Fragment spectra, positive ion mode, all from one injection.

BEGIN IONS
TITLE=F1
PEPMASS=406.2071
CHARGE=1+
259.111 364
227.128 307 C12H19O4+ (C6H13NO5 lost)
209.117 999 C12H17O3+ (C6H15NO6 lost)
191.107 293 C12H15O2+
163.112 125 C11H15O+
149.096 341 C10H13O+
147.044 214 C9H7O2+
145.101 175 C11H13+
131.086 689 C10H11+
121.065 127 C8H9O+
107.086 160 C8H11+
93.071 105 C7H9+
85.065 183 C5H9O+
79.055 109 C6H7+
END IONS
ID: C18H32NO9+; most likely C18H28O9 as [M+NH4]+. No structure assigned. Likely class: Fatty Acyls. Estimated probability 0.92. Collision energy 27.5.
Ranked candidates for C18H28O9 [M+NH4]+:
CC=CC(CC1C(=O)CCC1CC(=O)O)OC1OC(CO)C(O)C(O)C1O, p=14%
beta-Glucopyranosyl-11-hydroxyjasmonic acid, CC(C=CCC1C(=O)CCC1CC(=O)O)OC1OC(CO)C(O)C(O)C1O, p=14%
O=C(O)CC1CCC(=O)C1CCC=CCOC1OC(CO)C(O)C(O)C1O, p=9%
O=C(O)CC1CCC(=O)C1CC=CCCOC1C(CO)OC(O)C(O)C1O, p=5%
not listed, p=58%

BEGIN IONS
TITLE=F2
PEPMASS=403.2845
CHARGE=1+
303.232 380 C20H31O2+ (C5H8O2 lost)
203.180 306 C15H23+
147.117 239 C11H15+
133.101 323 C10H13+
121.102 349 C9H13+
119.086 481 C9H11+
109.102 448 C8H13+
107.086 416 C8H11+
105.071 325 C8H9+
95.086 566 C7H11+
93.070 299 C7H9+
83.050 999 C5H7O+
81.071 270 C6H9+
55.055 693 C4H7+
END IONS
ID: The ion is C25H39O4+. Likely class: Prenol lipids. Estimated probability 1.00. Collision energy 27.5.

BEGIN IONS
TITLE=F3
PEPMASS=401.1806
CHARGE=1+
147.044 327 C9H7O2+
135.117 208 C10H15+
127.039 314 C6H7O3+
125.133 712 C9H17+
109.029 232 C6H5O2+
107.086 241 C8H11+
93.070 290 C7H9+
85.029 267 C4H5O2+
83.086 274 C6H11+
81.071 188 C6H9+
81.034 203 C5H5O+
69.071 999 C5H9+
69.034 237 C4H5O+
55.055 242 C4H7+
END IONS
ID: The ion is C19H29O9+. Estimated probability 0.98. Collision energy 27.5.

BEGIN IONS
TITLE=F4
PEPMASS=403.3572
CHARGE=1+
385.346 612 C27H45O+ (H2O lost)
149.133 622 C11H17+
137.133 367 C10H17+
135.117 477 C10H15+
121.101 547 C9H13+
111.081 922 C7H11O+
109.102 852 C8H13+
107.086 583 C8H11+
105.070 324 C8H9+
95.086 999 C7H11+
93.071 372 C7H9+
81.071 693 C6H9+
67.055 481 C5H7+
55.019 348 C3H3O+
END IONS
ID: The ion is C27H47O2+. Estimated probability 0.99. Collision energy 27.5.

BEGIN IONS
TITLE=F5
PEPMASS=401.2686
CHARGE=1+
301.216 131 C20H29O2+ (C5H8O2 lost)
135.117 55 C10H15+
133.101 43 C10H13+
121.101 68 C9H13+
119.086 56 C9H11+
109.101 81 C8H13+
107.086 96 C8H11+
105.070 43 C8H9+
95.086 132 C7H11+
93.070 73 C7H9+
83.050 999 C5H7O+
81.071 55 C6H9+
67.055 46 C5H7+
55.055 188 C4H7+
END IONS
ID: Level 3: related to the [M+H-H2O]+ ion of vibsanin B, CC(C)=CCCC1(C)C=CC(OC(=O)C=C(C)C)C(C)(O)C=CC(=O)C(CO)=CC1, with +H2 (+2.0157 Da). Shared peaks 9, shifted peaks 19. Ion formula C25H37O4+. Treat the relationship as a lead only. Collision energy 27.5.

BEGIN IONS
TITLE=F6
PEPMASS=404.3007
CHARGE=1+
351.253 999 C21H35O4+ (2 H2O + NH3 lost)
277.215 370
269.174 992
107.086 419 C8H11+
99.081 541 C6H11O+
95.086 472 C7H11+
93.070 626 C7H9+
91.055 363 C7H7+
81.071 878 C6H9+
79.055 523 C6H7+
71.086 550 C5H11+
69.071 402 C5H9+
67.055 879 C5H7+
55.055 415 C4H7+
END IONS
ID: C21H42NO6+; most likely C21H38O6 as [M+NH4]+. No structure assigned. Estimated probability 0.97. Collision energy 27.5.

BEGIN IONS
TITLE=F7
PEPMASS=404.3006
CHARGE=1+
351.253 231 C21H35O4+ (2 H2O + NH3 lost)
269.174 285
229.144 999 C12H21O4+ (C9H21NO2 lost)
173.118 312 C9H17O3+
119.086 253 C9H11+
109.101 599 C8H13+
107.086 265 C8H11+
95.086 209 C7H11+
93.070 326 C7H9+
91.055 198 C7H7+
81.071 382 C6H9+
79.055 211 C6H7+
69.941 178
67.055 853 C5H7+
END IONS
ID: C21H42NO6+; most likely C21H38O6 as [M+NH4]+. No structure assigned. Estimated probability 0.97. Collision energy 27.5.

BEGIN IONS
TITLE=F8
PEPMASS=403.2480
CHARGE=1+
315.195 999 C20H27O3+ (C4H8O2 lost)
297.185 304 C20H25O2+ (C4H10O3 lost)
147.117 208 C11H15+
135.081 961 C9H11O+
133.101 243 C10H13+
121.101 214 C9H13+
119.086 303 C9H11+
107.086 389 C8H11+
105.070 338 C8H9+
95.086 240 C7H11+
93.070 249 C7H9+
91.055 273 C7H7+
81.071 244 C6H9+
79.055 219 C6H7+
END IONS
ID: C24H35O5+; most likely C24H34O5 as [M+H]+. No structure assigned. Estimated probability 0.84. Collision energy 27.5.
Ranked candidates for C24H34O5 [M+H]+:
CCCC(=O)OC1CC=C(C)CC2OC3C4C(C(=O)C=C(C)C24)C(C)COC13C, p=21%
not listed, p=79%

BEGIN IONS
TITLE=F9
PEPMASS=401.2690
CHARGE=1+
301.217 251 C20H29O2+ (C5H8O2 lost)
241.195 319 C18H25+ (C7H12O4 lost)
159.117 388 C12H15+
147.117 181 C11H15+
145.101 341 C11H13+
133.101 253 C10H13+
131.086 166 C10H11+
119.086 999 C9H11+
109.101 248 C8H13+
107.086 166 C8H11+
105.070 172 C8H9+
95.086 236 C7H11+
83.050 376 C5H7O+
55.055 238 C4H7+
END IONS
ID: The ion is C25H37O4+. Estimated probability 1.00. Collision energy 27.5.

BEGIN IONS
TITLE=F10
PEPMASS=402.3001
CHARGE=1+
402.300 999 C25H40NO3+ precursor
384.289 43 C25H38NO2+ (H2O lost)
356.295 129 C24H38NO+ (CH2O2 lost)
194.118 122 C11H16NO2+
168.102 86 C9H14NO2+
147.044 82 C9H7O2+
128.071 49 C6H10NO2+
119.086 47 C9H11+
109.102 66 C8H13+
107.086 41 C8H11+
95.086 66 C7H11+
84.081 39 C5H10N+
81.071 45 C6H9+
70.066 114 C4H8N+
END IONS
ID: The ion is C25H40NO3+. Estimated probability 0.99. Collision energy 27.5.

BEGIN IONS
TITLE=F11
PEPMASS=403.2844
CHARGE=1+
285.222 594 C20H29O+ (C5H10O3 lost)
159.117 535 C12H15+
135.080 999 C9H11O+
133.101 618 C10H13+
121.101 685 C9H13+
119.086 898 C9H11+
109.102 755 C8H13+
107.086 942 C8H11+
105.070 570 C8H9+
97.065 882 C6H9O+
95.086 984 C7H11+
83.050 907 C5H7O+
81.070 791 C6H9+
55.055 628 C4H7+
END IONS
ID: The ion is C25H39O4+. Estimated probability 1.00. Collision energy 27.5.

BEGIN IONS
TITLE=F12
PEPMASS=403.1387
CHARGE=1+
367.117 221 C21H19O6+ (2 H2O lost)
193.050 269 C10H9O4+
192.078 763 C11H12O3+•
191.070 297 C11H11O3+
167.070 448 C9H11O3+
165.055 429 C9H9O3+
163.039 293 C9H7O3+
148.047 228
147.044 999 C9H7O2+
137.060 290 C8H9O2+
132.057 337 C9H8O+•
131.049 361 C9H7O+
119.049 328 C8H7O+
91.055 371 C7H7+
END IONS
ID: Level 4: C21H22O8 | [M+H]+. Collision energy 27.5.

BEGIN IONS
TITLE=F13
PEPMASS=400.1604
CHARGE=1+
167.070 18
118.073 13
117.070 999 C9H9+
115.055 120 C9H7+
91.055 49 C7H7+
END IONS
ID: C18H26NO9+; most likely C18H22O9 as [M+NH4]+. No structure assigned. Estimated probability 0.97. Collision energy 27.5.
Ranked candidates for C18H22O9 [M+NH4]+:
O=C(O)CC(=O)OCC1OC(OCC=Cc2ccccc2)C(O)C(O)C1O (in silico), p=15%
not listed, p=85%

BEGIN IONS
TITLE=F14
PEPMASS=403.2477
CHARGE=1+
385.237 445
343.226 192
299.201 660 C20H27O2+ (C4H8O3 lost)
271.205 220
257.190 394 C18H25O+ (C6H10O4 lost)
135.081 580 C9H11O+
133.101 180 C10H13+
121.101 182 C9H13+
119.086 231 C9H11+
109.102 999 C8H13+
107.086 280 C8H11+
95.050 282 C6H7O+
69.034 492 C4H5O+
67.055 341 C5H7+
END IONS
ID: The ion is C24H35O5+. Estimated probability 0.98. Collision energy 27.5.

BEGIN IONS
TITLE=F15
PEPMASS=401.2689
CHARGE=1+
401.271 252 C25H37O4+ precursor
301.216 242
159.117 313 C12H15+
133.101 189 C10H13+
119.086 454 C9H11+
109.102 263 C8H13+
107.086 249 C8H11+
105.070 283 C8H9+
95.086 244 C7H11+
93.070 167 C7H9+
91.055 197 C7H7+
83.050 999 C5H7O+
67.055 178 C5H7+
55.055 607 C4H7+
END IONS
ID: The ion is C25H37O4+. Estimated probability 1.00. Collision energy 27.5.

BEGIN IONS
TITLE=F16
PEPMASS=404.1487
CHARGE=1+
308.091 433 C10H18N3O6S+ (C6H8O lost)
233.059 223 C8H13N2O4S+ (C8H13NO3 lost)
179.049 875
162.022 430 C5H8NO3S+
144.011 128 C5H6NO2S+
142.032 100 C6H8NOS+
130.050 181 C5H8NO3+
116.017 230 C4H6NOS+
97.065 999 C6H9O+
84.045 330 C4H6NO+
79.055 106 C6H7+
76.022 988 C2H6NS+
69.071 54 C5H9+
58.996 152 C2H3S+
END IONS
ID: C16H26N3O7S+; most likely C16H25N3O7S as [M+H]+. No structure assigned. Likely class: Carboxylic acids and derivatives. Estimated probability 0.93. Collision energy 27.5.

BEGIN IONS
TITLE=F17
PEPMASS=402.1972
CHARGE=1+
253.128 92 C10H21O7+ (C5H11NO4 lost)
223.117 57 C9H19O6+ (C6H13NO5 lost)
145.050 91 C6H9O4+
133.050 838 C5H9O4+
127.039 97 C6H7O3+
115.039 838 C5H7O3+
97.029 499 C5H5O2+
91.076 199 C4H11O2+
87.045 429 C4H7O2+
85.029 503 C4H5O2+
73.066 999 C4H9O+
69.034 564 C4H5O+
59.050 57 C3H7O+
57.034 137 C3H5O+
END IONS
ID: C15H32NO11+; most likely C15H28O11 as [M+NH4]+. No structure assigned. Estimated probability 0.99. Collision energy 27.5.

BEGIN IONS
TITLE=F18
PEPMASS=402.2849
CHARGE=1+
349.238 649 C21H33O4+ (2 H2O + NH3 lost)
275.200 535 C18H27O2+ (C3H13NO4 lost)
269.175 517 C15H25O4+ (C6H15NO2 lost)
229.143 482
109.102 430 C8H13+
107.086 601 C8H11+
105.070 497 C8H9+
95.086 573 C7H11+
93.070 700 C7H9+
91.055 645 C7H7+
81.071 844 C6H9+
79.055 609 C6H7+
69.071 620 C5H9+
67.055 999 C5H7+
END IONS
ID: C21H40NO6+; most likely C21H36O6 as [M+NH4]+. No structure assigned. Estimated probability 0.99. Collision energy 27.5.

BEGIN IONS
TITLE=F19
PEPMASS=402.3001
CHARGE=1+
402.300 999 C25H40NO3+ precursor
356.295 139 C24H38NO+ (CH2O2 lost)
194.117 45 C11H16NO2+
168.102 82 C9H14NO2+
167.071 44 C9H11O3+
142.086 34 C7H12NO2+
136.112 33 C9H14N+
128.071 48 C6H10NO2+
119.086 39 C9H11+
109.101 69 C8H13+
107.086 40 C8H11+
95.086 60 C7H11+
81.071 42 C6H9+
70.066 98 C4H8N+
END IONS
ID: The ion is C25H40NO3+. Estimated probability 0.99. Collision energy 27.5.

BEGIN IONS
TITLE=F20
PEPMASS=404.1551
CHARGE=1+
211.096 254 C11H15O4+ (C6H11NO6 lost)
197.081 190 C10H13O4+
193.086 487 C11H13O3+
179.070 249 C10H11O3+
146.118 138
141.018 66 C6H5O4+
137.060 82 C8H9O2+
105.034 689 C7H5O+
97.029 58 C5H5O2+
91.055 999 C7H7+
86.097 181
85.029 142 C4H5O2+
84.045 152
57.034 59 C3H5O+
END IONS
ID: The ion is C17H26NO10+. Likely class: Organooxygen compounds. Estimated probability 1.00. Collision energy 27.5.

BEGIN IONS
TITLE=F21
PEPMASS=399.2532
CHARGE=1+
299.201 999 C20H27O2+ (C5H8O2 lost)
253.195 245 C19H25+ (C6H10O4 lost)
161.133 216 C12H17+
159.117 185 C12H15+
147.117 188 C11H15+
145.102 241 C11H13+
133.101 381 C10H13+
119.086 926 C9H11+
105.070 322 C8H9+
95.086 333 C7H11+
91.055 242 C7H7+
83.050 870 C5H7O+
81.071 168 C6H9+
55.055 696 C4H7+
END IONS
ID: The ion is C25H35O4+. Estimated probability 1.00. Collision energy 27.5.

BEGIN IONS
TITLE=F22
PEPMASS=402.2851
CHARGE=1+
367.248 999 C21H35O5+ (H2O + NH3 lost)
275.200 316 C18H27O2+ (C3H13NO4 lost)
253.143 281
151.112 269 C10H15O+
133.101 390 C10H13+
109.102 343 C8H13+
107.086 272 C8H11+
105.070 313 C8H9+
95.086 242 C7H11+
93.070 274 C7H9+
91.055 320 C7H7+
81.071 523 C6H9+
79.055 243 C6H7+
67.055 547 C5H7+
END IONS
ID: C21H40NO6+; most likely C21H36O6 as [M+NH4]+. No structure assigned. Estimated probability 0.99. Collision energy 27.5.

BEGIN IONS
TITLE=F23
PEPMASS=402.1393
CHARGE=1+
248.076 125 C9H14NO7+ (C8H10O3 lost)
231.050 207 C9H11O7+ (C8H13NO3 lost)
159.029 241 C6H7O5+
145.050 420 C6H9O4+
127.039 726 C6H7O3+
109.029 327 C6H5O2+
108.045 156
105.019 490 C3H5O4+
99.045 187 C5H7O2+
97.029 441 C5H5O2+
87.008 372 C3H3O3+
85.029 999 C4H5O2+
81.034 315 C5H5O+
69.034 278 C4H5O+
END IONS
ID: C17H24NO10+; most likely C17H20O10 as [M+NH4]+. No structure assigned. Likely class: Organooxygen compounds. Estimated probability 0.96. Collision energy 27.5.

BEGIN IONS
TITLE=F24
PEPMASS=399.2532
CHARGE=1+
299.200 225 C20H27O2+ (C5H8O2 lost)
159.117 139 C12H15+
147.117 111 C11H15+
145.101 101 C11H13+
133.101 153 C10H13+
119.086 676 C9H11+
109.102 97 C8H13+
107.086 106 C8H11+
105.070 165 C8H9+
95.086 138 C7H11+
91.055 136 C7H7+
83.050 999 C5H7O+
81.071 101 C6H9+
55.055 486 C4H7+
END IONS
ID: The ion is C25H35O4+. Likely class: Prenol lipids. Estimated probability 1.00. Collision energy 27.5.

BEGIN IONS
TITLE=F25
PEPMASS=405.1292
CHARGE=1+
405.129 256 C19H21N2O8+ precursor
373.103 999 C18H17N2O7+ (CH4O lost)
345.108 886 C17H17N2O6+ (C2H4O2 lost)
327.098 587 C17H15N2O5+ (C2H6O3 lost)
309.087 228 C17H13N2O4+ (C2H8O4 lost)
299.103 301 C16H15N2O4+ (C3H6O4 lost)
281.092 188 C16H13N2O3+ (C3H8O5 lost)
267.077 170 C15H11N2O3+ (C4H10O5 lost)
253.097 177 C15H13N2O2+ (C4H8O6 lost)
245.129 229 C14H17N2O2+ (C5H4O6 lost)
239.082 265 C14H11N2O2+ (C5H10O6 lost)
225.066 165 C13H9N2O2+ (C6H12O6 lost)
211.087 105 C13H11N2O+ (C6H10O7 lost)
197.071 111 C12H9N2O+
END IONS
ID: C19H21N2O8+; most likely C19H20N2O8 as [M+H]+. No structure assigned. Estimated probability 0.81. Collision energy 27.5.

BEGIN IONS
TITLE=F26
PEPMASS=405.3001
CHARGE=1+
303.232 999 C20H31O2+ (C5H10O2 lost)
257.226 410
149.133 343 C11H17+
147.117 356 C11H15+
135.117 369 C10H15+
133.102 441 C10H13+
121.101 575 C9H13+
119.086 444 C9H11+
109.102 721 C8H13+
107.086 551 C8H11+
95.086 927 C7H11+
93.070 497 C7H9+
81.071 396 C6H9+
57.071 645 C4H9+
END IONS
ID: The ion is C25H41O4+. Estimated probability 0.92. Collision energy 27.5.

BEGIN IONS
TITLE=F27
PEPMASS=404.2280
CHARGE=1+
242.081 228
207.138 999 C13H19O2+ (C6H15NO6 lost)
189.127 229 C13H17O+
171.117 289 C13H15+
156.094 140 C12H12+•
147.117 138 C11H15+
147.081 137 C10H11O+
138.091 107
135.081 211 C9H11O+
121.102 116 C9H13+
119.086 192 C9H11+
107.086 134 C8H11+
105.070 139 C8H9+
85.029 183 C4H5O2+
END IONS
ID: C19H34NO8+; most likely C19H30O8 as [M+NH4]+. No structure assigned. Likely class: Prenol lipids. Estimated probability 0.98. Collision energy 27.5.

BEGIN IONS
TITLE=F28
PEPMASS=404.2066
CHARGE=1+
267.123 44 C14H19O5+ (C8H11NO lost)
147.065 52 C6H11O4+
129.054 69 C6H9O3+
121.065 369 C8H9O+
111.044 37
105.070 999 C8H9+
93.070 160 C7H9+
91.055 57 C7H7+
85.029 57 C4H5O2+
83.050 46 C5H7O+
81.071 43 C6H9+
81.034 38
69.034 102 C4H5O+
55.055 37
END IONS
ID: C22H30NO6+; most likely C22H26O6 as [M+NH4]+. No structure assigned. Estimated probability 0.95. Collision energy 27.5.
Ranked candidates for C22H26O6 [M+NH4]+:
Cc1ccc(C2OC3COC(c4ccc(C)cc4)OC3C(C(O)CO)O2)cc1, p=47%
Cc1ccc(C2OCC(C(O)C(O)C3COC(c4ccc(C)cc4)O3)O2)cc1, p=9%
Cc1ccccc1C1OC2COC(c3ccccc3C)OC2C(C(O)CO)O1, p=4%
Cc1ccc(C2OCC(C3OC(c4ccc(C)cc4)OC3C(O)CO)O2)cc1, p=3%
not listed, p=37%

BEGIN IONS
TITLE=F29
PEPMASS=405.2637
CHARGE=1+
405.264 999 C24H37O5+ precursor
387.253 455 C24H35O4+ (H2O lost)
369.243 500 C24H33O3+ (2 H2O lost)
145.101 358 C11H13+
131.086 409 C10H11+
119.086 522 C9H11+
107.086 429 C8H11+
105.070 661 C8H9+
95.086 450 C7H11+
93.071 597 C7H9+
91.055 498 C7H7+
81.071 607 C6H9+
79.055 530 C6H7+
67.055 542 C5H7+
END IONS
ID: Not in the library, but it fragments like Bufalin (CC12CCC(O)CC1CCC1C2CCC2(C)C(c3ccc(=O)oc3)CCC12O) offset by +18.0106 = +H2O. (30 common, 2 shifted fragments) That gives C24H37O5+. Reads as water added: a hydrated form, or a less dehydrated ion of the same compound. Treat the relationship as a lead only. Collision energy 27.5.

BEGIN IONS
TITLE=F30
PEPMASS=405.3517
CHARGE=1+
405.352 999 C30H45+ precursor
215.180 260 C16H23+ (C14H22 lost)
201.164 335 C15H21+
189.164 181 C14H21+
159.117 233 C12H15+
145.101 191 C11H13+
133.101 205 C10H13+
119.086 317 C9H11+
109.102 245 C8H13+
107.086 337 C8H11+
105.070 253 C8H9+
95.086 505 C7H11+
93.070 197 C7H9+
81.071 248 C6H9+
END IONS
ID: The ion is C30H45+. Estimated probability 0.98. Collision energy 27.5.
Ranked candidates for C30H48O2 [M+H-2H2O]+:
Ganodermadiol, CC(=CCCC(C)C1CCC2(C)C3=CCC4C(C)(CCC(O)C4(C)C)C3=CCC12C)CO, p=11%
not listed, p=89%

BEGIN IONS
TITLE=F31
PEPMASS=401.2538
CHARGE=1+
221.190 480 C15H25O+ (C6H12O6 lost)
167.071 470 C9H11O3+
135.117 915 C10H15+
123.117 731 C9H15+
121.102 478 C9H13+
119.086 699 C9H11+
109.102 662 C8H13+
107.086 943 C8H11+
105.070 501 C8H9+
95.086 809 C7H11+
93.070 658 C7H9+
85.029 522 C4H5O2+
81.071 999 C6H9+
69.071 499 C5H9+
END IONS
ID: C21H37O7+; most likely C21H36O7 as [M+H]+. No structure assigned. Estimated probability 0.74. Collision energy 27.5.

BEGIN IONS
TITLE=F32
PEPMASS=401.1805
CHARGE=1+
261.148 847 C16H21O3+ (C3H8O6 lost)
135.117 702 C10H15+
127.039 525 C6H7O3+
125.133 444 C9H17+
109.029 370 C6H5O2+
107.086 999 C8H11+
105.018 479 C3H5O4+
95.086 354 C7H11+
93.070 719 C7H9+
87.008 416 C3H3O3+
85.029 989 C4H5O2+
81.071 548 C6H9+
69.071 794 C5H9+
69.034 571 C4H5O+
END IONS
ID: The ion is C19H29O9+. Estimated probability 0.98. Collision energy 27.5.

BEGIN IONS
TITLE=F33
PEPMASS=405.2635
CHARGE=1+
387.253 529 C24H35O4+ (H2O lost)
299.200 605 C20H27O2+ (C4H10O3 lost)
257.190 282 C18H25O+ (C6H12O4 lost)
147.117 246 C11H15+
135.081 555 C9H11O+
133.102 236 C10H13+
119.086 261 C9H11+
109.102 999 C8H13+
107.086 317 C8H11+
95.086 311 C7H11+
95.050 311 C6H7O+
93.070 316 C7H9+
81.071 276 C6H9+
67.055 428 C5H7+
END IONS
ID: The ion is C24H37O5+. Estimated probability 1.00. Collision energy 27.5.

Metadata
Organism listed for the study: Solidago canadensis
MS platform: Q Exactive
Dataset: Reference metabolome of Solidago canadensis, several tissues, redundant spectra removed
